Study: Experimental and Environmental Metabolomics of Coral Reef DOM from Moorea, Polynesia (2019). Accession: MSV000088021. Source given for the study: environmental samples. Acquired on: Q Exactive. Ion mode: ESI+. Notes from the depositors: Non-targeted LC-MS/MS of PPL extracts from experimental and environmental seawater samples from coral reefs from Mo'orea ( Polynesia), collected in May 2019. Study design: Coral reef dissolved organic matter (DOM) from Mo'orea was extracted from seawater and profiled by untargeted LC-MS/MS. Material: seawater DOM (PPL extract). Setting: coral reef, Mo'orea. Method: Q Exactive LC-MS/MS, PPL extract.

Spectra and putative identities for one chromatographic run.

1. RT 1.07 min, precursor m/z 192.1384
{"peakList": [[85.0286,1.4],[91.0543,1.7],[99.0442,2.6],[100.0758,3.4,"C5H10NO+ (C7H8 lost)"],[101.0598,1.3],[109.0649,1.8],[119.0493,63.0,"C8H7O+ (C4H11N lost)"],[132.0655,1.4],[146.0965,1.3],[160.0868,1.5],[164.1064,1.6],[174.0902,1.6],[174.1276,1.5],[192.1384,100.0,"C12H18NO+ precursor"]]}
Composition C12H18NO+; not identified further. Class: Benzene and substituted derivatives.

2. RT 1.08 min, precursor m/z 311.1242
{"peakList": [[110.0603,4.6,"C6H8NO+"],[111.0445,5.3,"C6H7O2+"],[136.0759,4.1,"C8H10NO+ (C6H9NO5 lost)"],[204.1019,5.9,"C12H14NO2+ (C2H5NO4 lost)"],[231.1154,5.6],[247.1078,8.3,"C13H15N2O3+ (CH2O2 + H2O lost)"],[248.0906,5.6],[249.1238,7.9,"C13H17N2O3+ (CH2O3 lost)"],[251.1039,6.6],[265.1188,14.6,"C13H17N2O4+ (CH2O2 lost)"],[267.1347,4.6,"C13H19N2O4+ (CO2 lost)"],[275.1028,17.1,"C14H15N2O4+ (2 H2O lost)"],[276.0870,7.3,"C14H14NO5+ (H2O + NH3 lost)"],[293.1133,54.9,"C14H17N2O5+ (H2O lost)"],[293.1505,10.7],[294.0945,12.5],[294.1396,4.3],[311.1248,100.0,"C14H19N2O6+ precursor"]]}
C14H19N2O6+; most likely C14H18N2O6 as [M+H]+. No structure assigned.

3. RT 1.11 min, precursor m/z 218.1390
{"peakList": [[83.0493,15.5,"C5H7O+ (C5H13NO3 lost)"],[84.0446,11.0,"C4H6NO+ (C6H14O3 lost)"],[85.0286,8.5,"C4H5O2+ (C6H15NO2 lost)"],[98.0602,7.1,"C5H8NO+ (C5H12O3 lost)"],[99.0442,5.1,"C5H7O2+ (C5H13NO2 lost)"],[101.0598,89.7,"C5H9O2+ (C5H11NO2 lost)"],[111.0441,95.7,"C6H7O2+ (C4H13NO2 lost)"],[126.0550,27.4],[129.0547,100.0],[138.0550,15.8,"C7H8NO2+ (C3H12O2 lost)"],[140.0706,7.6,"C7H10NO2+ (C3H10O2 lost)"],[144.0656,6.5,"C6H10NO3+ (C4H10O lost)"],[147.0653,72.3],[158.0814,9.4,"C7H12NO3+ (C3H8O lost)"],[168.0657,6.8],[183.1017,7.5,"C10H15O3+ (H2O + NH3 lost)"],[200.0919,4.9],[201.1123,43.6,"C10H17O4+ (NH3 lost)"]]}
Composition C10H20NO4+; not identified further.

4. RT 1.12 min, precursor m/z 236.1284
{"peakList": [[83.0494,2.1,"C5H7O+ (C8H11NO2 lost)"],[101.0598,11.6,"C5H9O2+ (C8H9NO lost)"],[111.0441,15.0,"C6H7O2+ (C7H11NO lost)"],[126.0553,1.3,"C6H8NO2+ (C7H10O lost)"],[129.0547,24.6],[147.0653,24.3],[162.0909,1.4,"C10H12NO+ (C3H6O2 lost)"],[168.0666,1.1,"C8H10NO3+ (C5H8 lost)"],[176.1063,2.6,"C11H14NO+ (C2H4O2 lost)"],[190.0873,1.2,"C11H12NO2+ (C2H6O lost)"],[190.1220,2.4,"C12H16NO+ (CH2O2 lost)"],[192.1024,1.2,"C11H14NO2+ (C2H4O lost)"],[200.1081,1.0],[201.0762,1.0],[204.0870,1.1],[218.0807,2.2],[218.1178,6.7,"C13H16NO2+ (H2O lost)"],[236.1292,100.0,"C13H18NO3+ precursor"]]}
Composition C13H18NO3+; not identified further.

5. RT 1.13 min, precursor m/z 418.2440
{"peakList": [[83.0493,4.9,"C5H7O+"],[101.0598,21.3,"C5H9O2+"],[111.0441,45.9,"C6H7O2+"],[129.0546,52.6],[147.0652,29.5],[183.1016,25.1,"C10H15O3+"],[201.1122,100.0,"C10H17O4+"],[255.1592,5.1,"C14H23O4+ (C6H13NO4 lost)"],[311.1492,3.4],[329.1597,11.6],[401.2173,29.0,"C20H33O8+ (NH3 lost)"]]}
Tentative: (AA-BD)2 cylic (C20H32O8, [M+NH4]+), O=C1CCCCC(=O)OCCCCOC(=O)CCCCC(=O)OCCCCO1, or a close isomer.
